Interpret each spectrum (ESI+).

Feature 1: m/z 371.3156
main peaks (>10%): 147.0653 [C6H11O4+],129.0547 [C6H9O3+],111.0442 [C6H7O2+],101.0598 [C5H9O2+],71.0856 [C5H11+],57.0702 [C4H9+]
other peaks (<10%): 148.0683,130.0581,112.0477,83.0491 [C5H7O+],55.0546 [C4H7+]
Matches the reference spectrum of Di(2-ethylhexyl) adipate. Formula C22H42O4, ion [M+H]+, structure CCCCC(CC)COC(=O)CCCCC(=O)OCC(CC)CCCC. Retention time: 1.4 min.

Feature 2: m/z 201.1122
main peaks (>10%): 201.1121 [C10H17O4+ (precursor)],183.1017 [C10H15O3+ (H2O lost)],165.0911 [C10H13O2+ (2 H2O lost)],147.0805 [C10H11O+ (3 H2O lost)],137.0962 [C9H13O+ (CH2O2 + H2O lost)],123.0805 [C8H11O+ (C2H6O3 lost)],121.1012 [C9H13+ (CH4O4 lost)],119.0856 [C9H11+ (CH6O4 lost)],109.1013 [C8H13+ (C2H4O4 lost)],93.0699 [C7H9+],79.0543 [C6H7+]
other peaks (<10%): 184.1050,166.0944,155.1069,129.0699,123.0441 [C7H7O2+ (C3H10O2 lost)],121.0648 [C8H9O+ (C2H8O3 lost)],109.0649,107.0492,97.0648,97.0285 [C5H5O2+],95.0856 [C7H11+],95.0492,91.0542 [C7H7+],81.0699 [C6H9+],69.0700,67.0544 [C5H7+],59.0494
Likely formula C10H16O4 ([M+H]+, ion C10H17O4+). Retention time: 1.3 min.

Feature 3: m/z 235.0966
main peaks (>10%): 235.0964 [C13H15O4+ (precursor)],217.0858 [C13H13O3+ (H2O lost)],191.0702 [C11H11O3+ (C2H4O lost)],189.0910 [C12H13O2+ (CH2O2 lost)],185.0599 [C12H9O2+ (CH6O2 lost)],175.0755 [C11H11O2+ (C2H4O2 lost)],161.0961 [C11H13O+ (C2H2O3 lost)]
other peaks (<10%): 218.0898,217.0500,207.0651 [C11H11O4+ (C2H4 lost)],203.9966,193.0495 [C10H9O4+ (C3H6 lost)],189.1272,179.1066 [C11H15O2+ (C2O2 lost)],175.1112,174.0675,163.0752 [C10H11O2+ (C3H4O2 lost)],161.0597 [C10H9O2+ (C3H6O2 lost)],159.1168,157.1012 [C12H13+ (CH2O4 lost)],147.1169 [C11H15+ (C2O4 lost)],147.0805 [C10H11O+ (C3H4O3 lost)],133.1011 [C10H13+],131.0857 [C10H11+],129.0699 [C10H9+],119.0856 [C9H11+],95.0855 [C7H11+],81.0700 [C6H9+]
Likely formula C13H14O4 ([M+H]+, ion C13H15O4+). Retention time: 1.5 min.

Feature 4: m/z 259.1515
main peaks (>10%): 227.1251 [C8H15N6O2+ (CH4O lost)],195.0990 [C7H11N6O+ (C2H8O2 lost)],165.0883 [C6H9N6+ (C3H10O3 lost)],151.0727
other peaks (<10%): 231.0651,196.1025,166.0927
Likely formula C9H18N6O3 ([M+H]+, ion C9H19N6O3+). Retention time: 1.4 min.
Candidates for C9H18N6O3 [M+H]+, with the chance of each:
- 45% COCNc1nc(NCOC)nc(NCOC)n1
- 24% COCNc1nc(N)nc(N(COC)COC)n1
- 31% something else

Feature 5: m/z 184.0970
main peaks (>10%): 184.0966 [C9H14NO3+ (precursor)],167.0703 [C9H11O3+ (NH3 lost)],166.0853,165.0909,139.0754 [C8H11O2+ (CH3NO lost)],125.0598 [C7H9O2+ (C2H5NO lost)],123.0805 [C8H11O+ (CH3NO2 lost)]
other peaks (<10%): 167.1067,157.0860 [C8H13O3+ (HCN lost)],151.0728,147.0805,142.0863 [C7H12NO2+ (C2H2O lost)],142.0497 [C6H8NO3+ (C3H6 lost)],137.0961,123.0441 [C7H7O2+ (C2H7NO lost)],121.1012,121.0648 [C8H9O+ (CH5NO2 lost)],119.0856,111.0441 [C6H7O2+ (C3H7NO lost)],109.1012 [C8H13+ (CHNO3 lost)],97.0649 [C6H9O+ (C3H5NO2 lost)],95.0855 [C7H11+ (C2H3NO3 lost)],93.0700 [C7H9+ (C2H5NO3 lost)],84.9597,83.0491 [C5H7O+],81.0699 [C6H9+],79.0543 [C6H7+],67.0544 [C5H7+]
Likely formula C9H13NO3 ([M+H]+, ion C9H14NO3+). Retention time: 1.3 min.
Candidates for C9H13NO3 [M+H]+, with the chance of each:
- 20% 3-Aipta, CC(=O)C1=C(O)C(C(C)C)NC1=O
- 80% something else

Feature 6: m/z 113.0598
main peaks (>10%): 113.0597 [C6H9O2+ (precursor)],95.0492 [C6H7O+ (H2O lost)],90.9477,72.9372,71.0492 [C4H7O+ (C2H2O lost)],70.0288,69.0336 [C4H5O+ (C2H4O lost)],68.0496,67.0544 [C5H7+ (CH2O2 lost)]
other peaks (<10%): 108.9584,97.0649,96.0808,96.0444,96.0080,95.0856,95.0241,95.0127,94.0288,86.0601,85.0649 [C5H9O+ (CO lost)],84.0808,79.0543,72.0808,70.0652,70.0369,69.0700 [C5H9+ (CO2 lost)],57.0338 [C3H5O+ (C3H4O lost)],53.0026
The ion is C6H9O2+. Retention time: 1.4 min.
Candidates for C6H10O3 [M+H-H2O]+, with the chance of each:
- 14% (Hydroxyethyl)methacrylate, C=C(C)C(=O)OCCO
- 86% something else

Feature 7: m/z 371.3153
main peaks (>10%): 147.0652 [C6H11O4+],129.0547 [C6H9O3+],111.0441 [C6H7O2+],101.0598 [C5H9O2+],71.0856 [C5H11+],57.0702 [C4H9+]
other peaks (<10%): 148.0685,130.0578,112.0474,83.0491 [C5H7O+],55.0546 [C4H7+]
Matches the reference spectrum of Di(2-ethylhexyl) adipate. Formula C22H42O4, ion [M+H]+, structure CCCCC(CC)COC(=O)CCCCC(=O)OCC(CC)CCCC. Retention time: 1.3 min.

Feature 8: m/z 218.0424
main peaks (>10%): 218.0426 [C9H9NNaO4+ (precursor)],201.1128,178.0500 [C9H8NO3+ (HNaO lost)],172.1333,158.1177,144.0809,136.0392 [C7H6NO2+ (C2H3NaO2 lost)]
other peaks (<10%): 201.0542,194.9826,191.0703,189.0898,183.1019,176.9719,165.0917,160.0393 [C9H6NO2+ (H3NaO2 lost)],155.1068,145.0846,135.0803,132.0412 [C6H7NNaO+ (C3H2O3 lost)],131.0729,121.1011,119.0855,112.1121,110.0603 [C6H8NO+],93.0698 [C7H9+],86.0964,81.0700 [C6H9+],79.0544 [C6H7+]
Likely formula C9H9NO4 ([M+Na]+, ion C9H9NNaO4+). Retention time: 1.3 min.
Candidates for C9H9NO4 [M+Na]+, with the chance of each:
- 6% N-Acetyl Mesalazine, CC(=O)Nc1ccc(O)c(C(=O)O)c1
- 5% 3-Acetamido-4-hydroxybenzoic acid, CC(=O)Nc1cc(C(=O)O)ccc1O
- 3% 4-acetamido-3-hydroxybenzoic acid, CC(=O)Nc1ccc(C(=O)O)cc1O
- 86% something else

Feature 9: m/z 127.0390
main peaks (>10%): 127.0390 [C6H7O3+ (precursor)],109.0285 [C6H5O2+ (H2O lost)],81.0335 [C5H5O+ (CH2O2 lost)]
other peaks (<10%): 110.0601,110.0318,109.1014,109.0648,108.0444,100.0755,99.0807,99.0442 [C5H7O2+ (CO lost)],86.0965,85.0648,85.0509,85.0284 [C4H5O2+ (C2H2O lost)],83.0490,82.0651,82.0369,81.0699,79.0543,71.0492 [C4H7O+ (C2O2 lost)],67.0543,57.0338,55.0546,55.0182,53.0389 [C4H5+ (C2H2O3 lost)]
The ion is C6H7O3+. Retention time: 1.4 min.

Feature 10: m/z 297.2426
main peaks (>10%): 279.2318 [C18H31O2+ (H2O lost)],261.2215 [C18H29O+ (2 H2O lost)],256.2635,256.1236,252.0173,226.0388,211.0654,208.0966,184.0285,183.1378 [C11H19O2+],163.1483 [C12H19+],147.1168 [C11H15+],135.1170 [C10H15+],125.0964 [C8H13O+],123.1169 [C9H15+],121.1012 [C9H13+],109.1013 [C8H13+],107.0856 [C8H11+],99.0805 [C6H11O+],97.1012 [C7H13+],95.0856 [C7H11+],93.0698 [C7H9+],83.0855 [C6H11+],81.0700 [C6H9+],71.0856 [C5H11+],69.0701 [C5H9+],67.0544 [C5H7+],57.0703 [C4H9+]
The ion is C18H33O3+. Retention time: 1.3 min.

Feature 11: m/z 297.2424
main peaks (>10%): 279.2319 [C18H31O2+ (H2O lost)],261.2215 [C18H29O+ (2 H2O lost)],256.2632,183.1373 [C11H19O2+],165.1275 [C11H17O+],163.1482 [C12H19+],153.1275 [C10H17O+],149.1323 [C11H17+],147.1169 [C11H15+],137.1326 [C10H17+],135.1168 [C10H15+],125.0961 [C8H13O+],123.1167 [C9H15+],121.1011 [C9H13+],109.1013 [C8H13+],107.0855 [C8H11+],99.0805 [C6H11O+],97.1012 [C7H13+],95.0855 [C7H11+],93.0700 [C7H9+],83.0856 [C6H11+],81.0699 [C6H9+],79.0544 [C6H7+],71.0856 [C5H11+],69.0699 [C5H9+],67.0544 [C5H7+],57.0703 [C4H9+],55.0546 [C4H7+]
The ion is C18H33O3+. Retention time: 1.5 min.

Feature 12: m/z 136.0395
main peaks (>10%): 136.0394 [C7H6NO2+ (precursor)],109.0285 [C6H5O2+ (HCN lost)],108.0444 [C6H6NO+ (CO lost)]
other peaks (<10%): 127.0389,125.0600,119.0493,109.1010,109.0648,107.0855,107.0492,95.0492,93.0699,91.0542,81.0698,81.0335 [C5H5O+ (C2HNO lost)],80.0495 [C5H6N+ (C2O2 lost)],79.0543,68.0132 [C3H2NO+ (C4H4O lost)],67.0544,53.0390 [C4H5+ (C3HNO2 lost)]
The ion is C7H6NO2+. Retention time: 1.3 min.

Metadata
Source: Alternaria
MS platform: Q Exactive
This injection: extract: ethyl acetate; time: 3 weeks; material: fungal culture extract; method: C18 reverse phase, positive ESI, Q Exactive
Data set: Chemical and Genetic Fungal Diversity
Repository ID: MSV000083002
